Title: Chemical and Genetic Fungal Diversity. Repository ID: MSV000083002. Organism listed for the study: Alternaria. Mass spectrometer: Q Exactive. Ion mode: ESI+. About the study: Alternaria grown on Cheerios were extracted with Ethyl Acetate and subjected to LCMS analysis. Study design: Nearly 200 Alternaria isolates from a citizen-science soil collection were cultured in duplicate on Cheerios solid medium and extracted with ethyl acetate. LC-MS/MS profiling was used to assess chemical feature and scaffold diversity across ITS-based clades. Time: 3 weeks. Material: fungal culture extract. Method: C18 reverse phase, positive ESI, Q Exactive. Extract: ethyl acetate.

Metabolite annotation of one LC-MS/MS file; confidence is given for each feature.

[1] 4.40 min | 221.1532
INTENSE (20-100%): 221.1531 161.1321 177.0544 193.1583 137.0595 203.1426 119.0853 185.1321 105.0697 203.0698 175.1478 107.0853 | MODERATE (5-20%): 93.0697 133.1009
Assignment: Composition C14H21O2+; not identified further. (p = 1.00).
Peak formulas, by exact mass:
m/z 93.0697 C7H9+ (C7H12O2 lost)
m/z 105.0697 C8H9+ (C6H12O2 lost)
m/z 107.0853 C8H11+ (C6H10O2 lost)
m/z 119.0853 C9H11+ (C5H10O2 lost)
m/z 133.1009 C10H13+ (C4H8O2 lost)
m/z 137.0595 C8H9O2+ (C6H12 lost)
m/z 161.1321 C12H17+ (C2H4O2 lost)
m/z 175.1478 C13H19+ (CH2O2 lost)
m/z 185.1321 C14H17+ (2 H2O lost)
m/z 193.1583 C13H21O+ (CO lost)
m/z 203.1426 C14H19O+ (H2O lost)
m/z 221.1531 precursor

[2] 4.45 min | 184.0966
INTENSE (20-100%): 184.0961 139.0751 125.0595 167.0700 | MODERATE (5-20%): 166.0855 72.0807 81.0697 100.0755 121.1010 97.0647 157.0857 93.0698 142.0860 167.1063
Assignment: Composition C9H14NO3+; not identified further. (p = 1.00).
Peak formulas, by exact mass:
m/z 72.0807 C4H10N+ (C5H4O3 lost)
m/z 81.0697 C6H9+ (C3H5NO3 lost)
m/z 93.0698 C7H9+ (C2H5NO3 lost)
m/z 97.0647 C6H9O+ (C3H5NO2 lost)
m/z 100.0755 C5H10NO+ (C4H4O2 lost)
m/z 125.0595 C7H9O2+ (C2H5NO lost)
m/z 139.0751 C8H11O2+ (CH3NO lost)
m/z 142.0860 C7H12NO2+ (C2H2O lost)
m/z 157.0857 C8H13O3+ (HCN lost)
m/z 166.0855 C9H12NO2+ (H2O lost)
m/z 167.0700 C9H11O3+ (NH3 lost)
m/z 184.0961 precursor

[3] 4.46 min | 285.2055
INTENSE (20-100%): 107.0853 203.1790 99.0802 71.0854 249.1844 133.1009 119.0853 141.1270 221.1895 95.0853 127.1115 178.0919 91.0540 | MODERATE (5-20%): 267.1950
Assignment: Likely formula C16H28O4 ([M+H]+, ion C16H29O4+). (p = 0.81).
Peak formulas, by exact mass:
m/z 71.0854 C5H11+
m/z 91.0540 C7H7+ (C9H22O4 lost)
m/z 95.0853 C7H11+ (C9H18O4 lost)
m/z 99.0802 C6H11O+ (C10H18O3 lost)
m/z 107.0853 C8H11+ (C8H18O4 lost)
m/z 119.0853 C9H11+ (C7H18O4 lost)
m/z 127.1115 C8H15O+ (C8H14O3 lost)
m/z 133.1009 C10H13+ (C6H16O4 lost)
m/z 141.1270 C9H17O+ (C7H12O3 lost)
m/z 203.1790 C15H23+ (CH6O4 lost)
m/z 221.1895 C15H25O+ (CH2O2 + H2O lost)
m/z 249.1844 C16H25O2+ (2 H2O lost)
m/z 267.1950 C16H27O3+ (H2O lost)

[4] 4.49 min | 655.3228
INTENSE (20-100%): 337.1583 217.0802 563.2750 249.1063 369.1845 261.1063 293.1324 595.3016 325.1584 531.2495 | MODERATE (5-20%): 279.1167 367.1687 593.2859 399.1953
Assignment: Unknown.

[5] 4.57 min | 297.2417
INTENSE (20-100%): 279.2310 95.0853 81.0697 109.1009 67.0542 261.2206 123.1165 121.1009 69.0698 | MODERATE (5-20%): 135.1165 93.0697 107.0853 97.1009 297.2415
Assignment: Composition C18H33O3+; not identified further. (p = 1.00).
Peak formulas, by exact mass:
m/z 67.0542 C5H7+
m/z 69.0698 C5H9+
m/z 81.0697 C6H9+
m/z 93.0697 C7H9+
m/z 95.0853 C7H11+
m/z 97.1009 C7H13+
m/z 107.0853 C8H11+ (C10H22O3 lost)
m/z 109.1009 C8H13+ (C10H20O3 lost)
m/z 121.1009 C9H13+ (C9H20O3 lost)
m/z 123.1165 C9H15+ (C9H18O3 lost)
m/z 135.1165 C10H15+ (C8H18O3 lost)
m/z 261.2206 C18H29O+ (2 H2O lost)
m/z 279.2310 C18H31O2+ (H2O lost)
m/z 297.2415 precursor

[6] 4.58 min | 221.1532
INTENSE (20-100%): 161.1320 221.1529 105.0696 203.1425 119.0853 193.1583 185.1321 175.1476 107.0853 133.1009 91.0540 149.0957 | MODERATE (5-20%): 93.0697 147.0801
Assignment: Composition C14H21O2+; not identified further. (p = 1.00).
Peak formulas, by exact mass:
m/z 91.0540 C7H7+ (C7H14O2 lost)
m/z 93.0697 C7H9+ (C7H12O2 lost)
m/z 105.0696 C8H9+ (C6H12O2 lost)
m/z 107.0853 C8H11+ (C6H10O2 lost)
m/z 119.0853 C9H11+ (C5H10O2 lost)
m/z 133.1009 C10H13+ (C4H8O2 lost)
m/z 147.0801 C10H11O+ (C4H10O lost)
m/z 149.0957 C10H13O+ (C4H8O lost)
m/z 161.1320 C12H17+ (C2H4O2 lost)
m/z 175.1476 C13H19+ (CH2O2 lost)
m/z 185.1321 C14H17+ (2 H2O lost)
m/z 193.1583 C13H21O+ (CO lost)
m/z 203.1425 C14H19O+ (H2O lost)
m/z 221.1529 precursor

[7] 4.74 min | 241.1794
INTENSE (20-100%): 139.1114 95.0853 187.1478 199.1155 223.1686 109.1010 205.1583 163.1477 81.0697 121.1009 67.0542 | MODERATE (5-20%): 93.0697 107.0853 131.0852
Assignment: Composition C14H25O3+; not identified further. (p = 0.96).
Peak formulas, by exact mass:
m/z 67.0542 C5H7+ (C9H18O3 lost)
m/z 81.0697 C6H9+ (C8H16O3 lost)
m/z 93.0697 C7H9+ (C7H16O3 lost)
m/z 95.0853 C7H11+ (C7H14O3 lost)
m/z 107.0853 C8H11+ (C6H14O3 lost)
m/z 109.1010 C8H13+ (C6H12O3 lost)
m/z 121.1009 C9H13+ (C5H12O3 lost)
m/z 131.0852 C10H11+ (C4H14O3 lost)
m/z 139.1114 C9H15O+ (C5H10O2 lost)
m/z 163.1477 C12H19+ (C2H6O3 lost)
m/z 187.1478 C14H19+ (3 H2O lost)
m/z 205.1583 C14H21O+ (2 H2O lost)
m/z 223.1686 C14H23O2+ (H2O lost)

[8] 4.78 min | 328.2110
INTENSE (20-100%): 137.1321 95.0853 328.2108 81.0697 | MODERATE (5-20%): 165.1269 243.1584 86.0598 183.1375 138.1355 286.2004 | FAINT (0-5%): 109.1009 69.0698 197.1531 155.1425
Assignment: Composition C17H30NO5+; not identified further. (p = 0.99).
Peak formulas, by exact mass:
m/z 69.0698 C5H9+
m/z 81.0697 C6H9+
m/z 86.0598 C4H8NO+
m/z 95.0853 C7H11+
m/z 109.1009 C8H13+
m/z 137.1321 C10H17+ (C7H13NO5 lost)
m/z 165.1269 C11H17O+ (C6H13NO4 lost)
m/z 183.1375 C11H19O2+ (C6H11NO3 lost)
m/z 243.1584 C13H23O4+ (C4H7NO lost)
m/z 286.2004 C15H28NO4+ (C2H2O lost)
m/z 328.2108 precursor

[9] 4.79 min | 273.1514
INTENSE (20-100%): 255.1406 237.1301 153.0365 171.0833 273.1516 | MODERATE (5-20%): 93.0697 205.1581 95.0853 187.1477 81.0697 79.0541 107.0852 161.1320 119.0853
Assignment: Ion formula probably C14H25O3S+. (p = 0.77).
Peak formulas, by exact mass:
m/z 79.0541 C6H7+ (C8H18O3S lost)
m/z 81.0697 C6H9+ (C8H16O3S lost)
m/z 93.0697 C7H9+ (C7H16O3S lost)
m/z 95.0853 C7H11+ (C7H14O3S lost)
m/z 107.0852 C8H11+ (C6H14O3S lost)
m/z 119.0853 C9H11+ (C5H14O3S lost)
m/z 161.1320 C12H17+ (C2H8O3S lost)
m/z 171.0833 C9H15OS+ (C5H10O2 lost)
m/z 187.1477 C14H19+ (H6O3S lost)
m/z 205.1581 C14H21O+ (H4O2S lost)
m/z 237.1301 C14H21OS+ (2 H2O lost)
m/z 255.1406 C14H23O2S+ (H2O lost)
m/z 273.1516 precursor

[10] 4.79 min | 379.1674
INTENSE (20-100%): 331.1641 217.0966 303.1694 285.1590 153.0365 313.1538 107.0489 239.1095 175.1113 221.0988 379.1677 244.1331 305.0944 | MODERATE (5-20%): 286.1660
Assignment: Likely formula C19H26N2O4S ([M+H]+, ion C19H27N2O4S+). Likely class: Carboxylic acids and derivatives. (p = 0.94).
Peak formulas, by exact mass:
m/z 107.0489 C7H7O+
m/z 153.0365 C8H9OS+
m/z 175.1113 C12H15O+
m/z 217.0966 C12H13N2O2+ (C7H14O2S lost)
m/z 221.0988 C13H17OS+ (C6H10N2O3 lost)
m/z 239.1095 C13H19O2S+ (C6H8N2O2 lost)
m/z 244.1331 C15H18NO2+ (C4H9NO2S lost)
m/z 285.1590 C17H21N2O2+ (C2H6O2S lost)
m/z 286.1660 C17H22N2O2+•
m/z 303.1694 C17H23N2O3+ (C2H4OS lost)
m/z 305.0944 C15H17N2O3S+ (C4H10O lost)
m/z 313.1538 C18H21N2O3+ (CH6OS lost)
m/z 331.1641 C18H23N2O4+ (CH4S lost)
m/z 379.1677 precursor

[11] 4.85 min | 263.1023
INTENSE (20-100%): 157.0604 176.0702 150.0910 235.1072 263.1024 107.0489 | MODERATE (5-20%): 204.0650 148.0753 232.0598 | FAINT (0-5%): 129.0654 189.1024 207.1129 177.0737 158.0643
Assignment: Composition C13H15N2O4+; not identified further. (p = 0.96).
Peak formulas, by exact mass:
m/z 107.0489 C7H7O+ (C6H8N2O3 lost)
m/z 148.0753 C9H10NO+ (C4H5NO3 lost)
m/z 150.0910 C9H12NO+ (C4H3NO3 lost)
m/z 157.0604 C6H9N2O3+ (C7H6O lost)
m/z 176.0702 C10H10NO2+ (C3H5NO2 lost)
m/z 204.0650 C11H10NO3+ (C2H5NO lost)
m/z 232.0598 C12H10NO4+ (CH5N lost)
m/z 235.1072 C12H15N2O3+ (CO lost)
m/z 263.1024 precursor

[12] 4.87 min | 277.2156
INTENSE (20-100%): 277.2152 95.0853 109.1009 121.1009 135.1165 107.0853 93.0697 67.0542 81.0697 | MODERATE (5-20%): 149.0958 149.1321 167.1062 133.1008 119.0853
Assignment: Composition C18H29O2+; not identified further. Likely class: Fatty Acyls. (p = 1.00).
Peak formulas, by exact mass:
m/z 67.0542 C5H7+
m/z 81.0697 C6H9+ (C12H20O2 lost)
m/z 93.0697 C7H9+ (C11H20O2 lost)
m/z 95.0853 C7H11+ (C11H18O2 lost)
m/z 107.0853 C8H11+ (C10H18O2 lost)
m/z 109.1009 C8H13+ (C10H16O2 lost)
m/z 119.0853 C9H11+ (C9H18O2 lost)
m/z 121.1009 C9H13+ (C9H16O2 lost)
m/z 133.1008 C10H13+ (C8H16O2 lost)
m/z 135.1165 C10H15+ (C8H14O2 lost)
m/z 149.0958 C10H13O+ (C8H16O lost)
m/z 149.1321 C11H17+ (C7H12O2 lost)
m/z 167.1062 C10H15O2+ (C8H14 lost)
m/z 277.2152 precursor

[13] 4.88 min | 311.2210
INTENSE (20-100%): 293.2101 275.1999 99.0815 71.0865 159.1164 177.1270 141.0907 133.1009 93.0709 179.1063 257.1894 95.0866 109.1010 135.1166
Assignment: Composition C18H31O4+; not identified further. (p = 1.00).
Peak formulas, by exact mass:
m/z 109.1010 C8H13+
m/z 133.1009 C10H13+ (C8H18O4 lost)
m/z 135.1166 C10H15+ (C8H16O4 lost)
m/z 141.0907 C8H13O2+ (C10H18O2 lost)
m/z 159.1164 C12H15+ (C6H16O4 lost)
m/z 177.1270 C12H17O+ (C6H14O3 lost)
m/z 179.1063 C11H15O2+ (C7H16O2 lost)
m/z 257.1894 C18H25O+ (3 H2O lost)
m/z 275.1999 C18H27O2+ (2 H2O lost)
m/z 293.2101 C18H29O3+ (H2O lost)

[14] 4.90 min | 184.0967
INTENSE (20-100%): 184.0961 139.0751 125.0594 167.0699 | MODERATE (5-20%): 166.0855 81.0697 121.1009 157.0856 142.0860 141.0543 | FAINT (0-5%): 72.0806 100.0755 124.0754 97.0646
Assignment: Composition C9H14NO3+; not identified further. (p = 1.00).
Peak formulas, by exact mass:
m/z 72.0806 C4H10N+ (C5H4O3 lost)
m/z 81.0697 C6H9+ (C3H5NO3 lost)
m/z 97.0646 C6H9O+ (C3H5NO2 lost)
m/z 100.0755 C5H10NO+ (C4H4O2 lost)
m/z 124.0754 C7H10NO+ (C2H4O2 lost)
m/z 125.0594 C7H9O2+ (C2H5NO lost)
m/z 139.0751 C8H11O2+ (CH3NO lost)
m/z 141.0543 C7H9O3+ (C2H5N lost)
m/z 142.0860 C7H12NO2+ (C2H2O lost)
m/z 157.0856 C8H13O3+ (HCN lost)
m/z 166.0855 C9H12NO2+ (H2O lost)
m/z 167.0699 C9H11O3+ (NH3 lost)
m/z 184.0961 precursor

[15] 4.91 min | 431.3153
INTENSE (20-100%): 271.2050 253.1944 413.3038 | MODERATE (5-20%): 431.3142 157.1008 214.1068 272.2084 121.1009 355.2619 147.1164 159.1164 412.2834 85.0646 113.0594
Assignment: Likely formula C27H42O4 ([M+H]+, ion C27H43O4+). Likely class: Steroids and steroid derivatives. (p = 0.99).
Peak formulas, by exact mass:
m/z 85.0646 C5H9O+
m/z 113.0594 C6H9O2+
m/z 121.1009 C9H13+
m/z 147.1164 C11H15+
m/z 157.1008 C12H13+
m/z 159.1164 C12H15+
m/z 253.1944 C19H25+ (C8H18O4 lost)
m/z 271.2050 C19H27O+ (C8H16O3 lost)
m/z 355.2619 C24H35O2+ (C3H8O2 lost)
m/z 413.3038 C27H41O3+ (H2O lost)
m/z 431.3142 precursor

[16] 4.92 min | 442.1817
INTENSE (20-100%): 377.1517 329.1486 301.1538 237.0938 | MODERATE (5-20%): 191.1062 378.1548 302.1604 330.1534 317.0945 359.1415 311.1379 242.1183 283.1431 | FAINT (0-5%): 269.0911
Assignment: Not annotated.

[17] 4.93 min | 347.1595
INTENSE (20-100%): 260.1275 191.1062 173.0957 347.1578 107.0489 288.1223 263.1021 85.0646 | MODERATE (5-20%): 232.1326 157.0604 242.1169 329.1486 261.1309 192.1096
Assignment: Composition C18H23N2O5+; not identified further. (p = 1.00).
Peak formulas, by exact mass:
m/z 85.0646 C5H9O+
m/z 107.0489 C7H7O+
m/z 157.0604 C6H9N2O3+ (C12H14O2 lost)
m/z 173.0957 C12H13O+ (C6H10N2O4 lost)
m/z 191.1062 C12H15O2+ (C6H8N2O3 lost)
m/z 232.1326 C14H18NO2+ (C4H5NO3 lost)
m/z 242.1169 C15H16NO2+ (C3H7NO3 lost)
m/z 260.1275 C15H18NO3+ (C3H5NO2 lost)
m/z 263.1021 C13H15N2O4+ (C5H8O lost)
m/z 288.1223 C16H18NO4+ (C2H5NO lost)
m/z 329.1486 C18H21N2O4+ (H2O lost)
m/z 347.1578 precursor

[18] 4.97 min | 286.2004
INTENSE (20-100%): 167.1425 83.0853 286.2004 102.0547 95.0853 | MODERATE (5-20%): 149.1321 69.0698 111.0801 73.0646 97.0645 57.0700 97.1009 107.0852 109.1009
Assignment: Composition C15H28NO4+; not identified further. (p = 0.99).
Peak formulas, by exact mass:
m/z 57.0700 C4H9+
m/z 69.0698 C5H9+
m/z 73.0646 C4H9O+
m/z 83.0853 C6H11+
m/z 95.0853 C7H11+ (C8H17NO4 lost)
m/z 97.0645 C6H9O+ (C9H19NO3 lost)
m/z 97.1009 C7H13+ (C8H15NO4 lost)
m/z 102.0547 C4H8NO2+ (C11H20O2 lost)
m/z 107.0852 C8H11+ (C7H17NO4 lost)
m/z 109.1009 C8H13+ (C7H15NO4 lost)
m/z 111.0801 C7H11O+ (C8H17NO3 lost)
m/z 149.1321 C11H17+ (C4H11NO4 lost)
m/z 167.1425 C11H19O+ (C4H9NO3 lost)
m/z 286.2004 precursor

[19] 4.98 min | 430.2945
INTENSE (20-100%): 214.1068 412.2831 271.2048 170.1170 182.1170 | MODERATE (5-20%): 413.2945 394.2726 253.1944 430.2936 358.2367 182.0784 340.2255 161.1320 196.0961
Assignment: C26H39NO4, [M+H]+: CCC(C)c1c(O)c(C(=O)C2C3C(C)CC(C)CC3C=CC2C2(C)OC2C)c(O)n1C or an isomer (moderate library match).
Peak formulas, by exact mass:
m/z 161.1320 C12H17+
m/z 170.1170 C9H16NO2+
m/z 182.1170 C10H16NO2+
m/z 196.0961 C10H14NO3+
m/z 214.1068 C10H16NO4+
m/z 340.2255 C22H30NO2+ (C4H10O2 lost)
m/z 358.2367 C22H32NO3+ (C4H8O lost)
m/z 394.2726 C26H36NO2+ (2 H2O lost)
m/z 412.2831 C26H38NO3+ (H2O lost)
m/z 430.2936 precursor

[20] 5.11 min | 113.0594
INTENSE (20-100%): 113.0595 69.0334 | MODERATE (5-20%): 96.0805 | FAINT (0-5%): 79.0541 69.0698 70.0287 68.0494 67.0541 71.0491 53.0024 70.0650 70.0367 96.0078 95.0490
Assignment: Composition C6H9O2+; not identified further. Possibly formed in the source. (p = 1.00).
Peak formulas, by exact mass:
m/z 69.0334 C4H5O+ (C2H4O lost)
m/z 69.0698 C5H9+ (CO2 lost)
m/z 113.0595 precursor

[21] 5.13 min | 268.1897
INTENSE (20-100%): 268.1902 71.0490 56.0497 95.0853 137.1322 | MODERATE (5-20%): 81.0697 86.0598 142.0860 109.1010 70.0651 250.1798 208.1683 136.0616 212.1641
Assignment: Composition C15H26NO3+; not identified further. (p = 0.92).
Peak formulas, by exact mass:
m/z 56.0497 C3H6N+
m/z 70.0651 C4H8N+ (C11H18O3 lost)
m/z 71.0490 C4H7O+ (C11H19NO2 lost)
m/z 81.0697 C6H9+ (C9H17NO3 lost)
m/z 86.0598 C4H8NO+ (C11H18O2 lost)
m/z 95.0853 C7H11+ (C8H15NO3 lost)
m/z 109.1010 C8H13+ (C7H13NO3 lost)
m/z 137.1322 C10H17+ (C5H9NO3 lost)
m/z 142.0860 C7H12NO2+ (C8H14O lost)
m/z 208.1683 C13H22NO+ (C2H4O2 lost)
m/z 212.1641 C12H22NO2+ (C3H4O lost)
m/z 250.1798 C15H24NO2+ (H2O lost)
m/z 268.1902 precursor

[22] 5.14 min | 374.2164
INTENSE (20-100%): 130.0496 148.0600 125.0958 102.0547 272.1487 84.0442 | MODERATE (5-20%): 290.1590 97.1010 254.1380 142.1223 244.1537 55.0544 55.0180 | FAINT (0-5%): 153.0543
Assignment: Likely formula C18H31NO7 ([M+H]+, ion C18H32NO7+). Likely class: Carboxylic acids and derivatives. (p = 0.99).
Peak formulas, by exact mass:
m/z 55.0180 C3H3O+
m/z 55.0544 C4H7+
m/z 84.0442 C4H6NO+
m/z 97.1010 C7H13+
m/z 102.0547 C4H8NO2+
m/z 125.0958 C8H13O+
m/z 130.0496 C5H8NO3+
m/z 142.1223 C8H16NO+
m/z 148.0600 C5H10NO4+
m/z 153.0543 C8H9O3+
m/z 244.1537 C12H22NO4+ (C6H10O3 lost)
m/z 254.1380 C13H20NO4+ (C5H12O3 lost)
m/z 272.1487 C13H22NO5+ (C5H10O2 lost)
m/z 290.1590 C13H24NO6+ (C5H8O lost)

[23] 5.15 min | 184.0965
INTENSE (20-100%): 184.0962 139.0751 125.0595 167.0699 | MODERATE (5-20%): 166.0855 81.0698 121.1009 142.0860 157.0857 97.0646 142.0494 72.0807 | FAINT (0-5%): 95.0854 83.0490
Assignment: Composition C9H14NO3+; not identified further. (p = 1.00).
Peak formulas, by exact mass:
m/z 72.0807 C4H10N+ (C5H4O3 lost)
m/z 81.0698 C6H9+ (C3H5NO3 lost)
m/z 83.0490 C5H7O+ (C4H7NO2 lost)
m/z 95.0854 C7H11+ (C2H3NO3 lost)
m/z 97.0646 C6H9O+ (C3H5NO2 lost)
m/z 125.0595 C7H9O2+ (C2H5NO lost)
m/z 139.0751 C8H11O2+ (CH3NO lost)
m/z 142.0494 C6H8NO3+ (C3H6 lost)
m/z 142.0860 C7H12NO2+ (C2H2O lost)
m/z 157.0857 C8H13O3+ (HCN lost)
m/z 166.0855 C9H12NO2+ (H2O lost)
m/z 167.0699 C9H11O3+ (NH3 lost)
m/z 184.0962 precursor

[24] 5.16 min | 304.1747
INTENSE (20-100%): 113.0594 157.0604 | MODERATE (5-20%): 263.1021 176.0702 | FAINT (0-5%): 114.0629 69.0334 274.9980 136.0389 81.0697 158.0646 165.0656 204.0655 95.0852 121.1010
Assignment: Composition C14H26NO6+; not identified further. (p = 0.90).
Peak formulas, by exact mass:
m/z 113.0594 C6H9O2+ (C8H17NO4 lost)

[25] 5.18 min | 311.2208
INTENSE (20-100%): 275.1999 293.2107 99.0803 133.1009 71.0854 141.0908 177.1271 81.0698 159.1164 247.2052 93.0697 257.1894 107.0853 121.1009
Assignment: Composition C18H31O4+; not identified further. (p = 1.00).
Peak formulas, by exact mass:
m/z 71.0854 C5H11+
m/z 81.0698 C6H9+
m/z 93.0697 C7H9+
m/z 99.0803 C6H11O+
m/z 107.0853 C8H11+
m/z 121.1009 C9H13+ (C9H18O4 lost)
m/z 133.1009 C10H13+ (C8H18O4 lost)
m/z 141.0908 C8H13O2+ (C10H18O2 lost)
m/z 159.1164 C12H15+ (C6H16O4 lost)
m/z 177.1271 C12H17O+ (C6H14O3 lost)
m/z 247.2052 C17H27O+ (CH2O2 + H2O lost)
m/z 257.1894 C18H25O+ (3 H2O lost)
m/z 275.1999 C18H27O2+ (2 H2O lost)
m/z 293.2107 C18H29O3+ (H2O lost)

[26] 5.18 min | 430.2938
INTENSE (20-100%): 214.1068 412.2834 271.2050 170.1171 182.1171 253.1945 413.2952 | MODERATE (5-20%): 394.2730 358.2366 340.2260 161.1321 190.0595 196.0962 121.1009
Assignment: Level 3: C26H39NO4 | [M+H]+ | Cn1c(O)c(C(=O)C2C3C(C)CC(C)CC3C=CC2C2(C)OC2C)c(O)c1C(C)CC or isomer.
Peak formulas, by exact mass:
m/z 121.1009 C9H13+
m/z 161.1321 C12H17+
m/z 170.1171 C9H16NO2+
m/z 182.1171 C10H16NO2+
m/z 196.0962 C10H14NO3+
m/z 214.1068 C10H16NO4+
m/z 340.2260 C22H30NO2+ (C4H10O2 lost)
m/z 358.2366 C22H32NO3+ (C4H8O lost)
m/z 394.2730 C26H36NO2+ (2 H2O lost)
m/z 412.2834 C26H38NO3+ (H2O lost)

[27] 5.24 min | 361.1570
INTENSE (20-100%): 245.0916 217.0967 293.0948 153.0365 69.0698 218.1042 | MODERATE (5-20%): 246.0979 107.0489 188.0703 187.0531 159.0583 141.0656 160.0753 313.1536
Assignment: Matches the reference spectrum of Fusaperazine E. Formula C19H24N2O3S, ion [M+H]+, structure CSC1C(=O)N(C)C(=Cc2ccc(OCC=C(C)C)cc2)C(=O)N1C. Regioisomers cannot be ruled out by MS2. Belongs to Organic acids and derivatives > Carboxylic acids and derivatives.
Peak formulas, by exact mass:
m/z 69.0698 C5H9+ from *CC=C(C)C
m/z 107.0489 C7H7O+
m/z 141.0656 C6H9N2O2+
m/z 153.0365 C8H9OS+
m/z 159.0583 C6H11N2OS+
m/z 160.0753 C10H10NO+
m/z 188.0703 C11H10NO2+ (C8H15NOS lost)
m/z 217.0967 C12H13N2O2+ (C7H12OS lost)
m/z 218.1042 C12H14N2O2+•
m/z 245.0916 C13H13N2O3+ (C6H12S lost)
m/z 293.0948 C14H17N2O3S+ from *Oc1ccc(C=C2C(=O)N(C)C(SC)C(=O)N2C)cc1

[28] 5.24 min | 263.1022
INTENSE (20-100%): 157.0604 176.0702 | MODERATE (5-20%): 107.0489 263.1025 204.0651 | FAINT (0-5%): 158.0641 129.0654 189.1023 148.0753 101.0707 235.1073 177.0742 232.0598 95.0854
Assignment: Composition C13H15N2O4+; not identified further. (p = 0.96).
Peak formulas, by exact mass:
m/z 107.0489 C7H7O+ (C6H8N2O3 lost)
m/z 157.0604 C6H9N2O3+ (C7H6O lost)
m/z 176.0702 C10H10NO2+ (C3H5NO2 lost)
m/z 204.0651 C11H10NO3+ (C2H5NO lost)
m/z 263.1025 precursor

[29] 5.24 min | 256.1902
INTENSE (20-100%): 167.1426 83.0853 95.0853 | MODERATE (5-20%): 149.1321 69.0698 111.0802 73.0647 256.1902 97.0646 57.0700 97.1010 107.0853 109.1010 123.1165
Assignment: Composition C14H26NO3+; not identified further. (p = 1.00).
Peak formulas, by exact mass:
m/z 57.0700 C4H9+ (C10H17NO3 lost)
m/z 69.0698 C5H9+ (C9H17NO3 lost)
m/z 73.0647 C4H9O+ (C10H17NO2 lost)
m/z 83.0853 C6H11+ (C8H15NO3 lost)
m/z 95.0853 C7H11+ (C7H15NO3 lost)
m/z 97.0646 C6H9O+ (C8H17NO2 lost)
m/z 97.1010 C7H13+ (C7H13NO3 lost)
m/z 107.0853 C8H11+ (C6H15NO3 lost)
m/z 109.1010 C8H13+ (C6H13NO3 lost)
m/z 111.0802 C7H11O+ (C7H15NO2 lost)
m/z 123.1165 C9H15+ (C5H11NO3 lost)
m/z 149.1321 C11H17+ (C3H9NO3 lost)
m/z 167.1426 C11H19O+ (C3H7NO2 lost)
m/z 256.1902 precursor

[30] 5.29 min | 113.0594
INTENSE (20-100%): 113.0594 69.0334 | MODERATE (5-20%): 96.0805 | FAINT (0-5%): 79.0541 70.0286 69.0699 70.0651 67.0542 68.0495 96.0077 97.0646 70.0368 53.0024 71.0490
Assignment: Composition C6H9O2+; not identified further. Possibly formed in the source. (p = 1.00).
Peak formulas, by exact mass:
m/z 67.0542 C5H7+ (CH2O2 lost)
m/z 69.0334 C4H5O+ (C2H4O lost)
m/z 69.0699 C5H9+ (CO2 lost)
m/z 113.0594 precursor

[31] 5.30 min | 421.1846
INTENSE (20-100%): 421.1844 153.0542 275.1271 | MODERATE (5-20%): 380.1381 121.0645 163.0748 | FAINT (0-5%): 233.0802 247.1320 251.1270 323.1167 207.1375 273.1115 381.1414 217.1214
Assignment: Likely formula C22H28O8 ([M+H]+, ion C22H29O8+). (p = 0.99).
Peak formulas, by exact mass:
m/z 121.0645 C8H9O+
m/z 153.0542 C8H9O3+
m/z 163.0748 C10H11O2+
m/z 207.1375 C13H19O2+
m/z 217.1214 C14H17O2+
m/z 233.0802 C13H13O4+ (C9H16O4 lost)
m/z 247.1320 C15H19O3+ (C7H10O5 lost)
m/z 251.1270 C14H19O4+ (C8H10O4 lost)
m/z 273.1115 C16H17O4+ (C6H12O4 lost)
m/z 275.1271 C16H19O4+ (C6H10O4 lost)
m/z 421.1844 precursor
Chance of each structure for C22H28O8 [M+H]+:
Emerone A, Cc1oc(=O)c2c(c1C)OC1(C)C(O)C(=O)C3(O)C(C)(C)C(=O)CC3(O)C(C)C1C2, p=0.14
Aspertetranone C, Cc1oc(=O)c2c(c1C)OC1(C)C(C2)C(C)C2(O)CC(=O)C(C)(C)C(=O)C2(O)C1O, p=0.09
other, p=0.77

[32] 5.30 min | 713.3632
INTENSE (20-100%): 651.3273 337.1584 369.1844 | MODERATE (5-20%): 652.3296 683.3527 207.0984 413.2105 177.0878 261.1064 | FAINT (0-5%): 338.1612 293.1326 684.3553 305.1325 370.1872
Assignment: No confident match or formula.

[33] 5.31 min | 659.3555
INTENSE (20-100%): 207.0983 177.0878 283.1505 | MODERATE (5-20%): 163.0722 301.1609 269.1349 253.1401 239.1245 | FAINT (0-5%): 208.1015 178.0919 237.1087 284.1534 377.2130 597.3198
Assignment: No annotation.
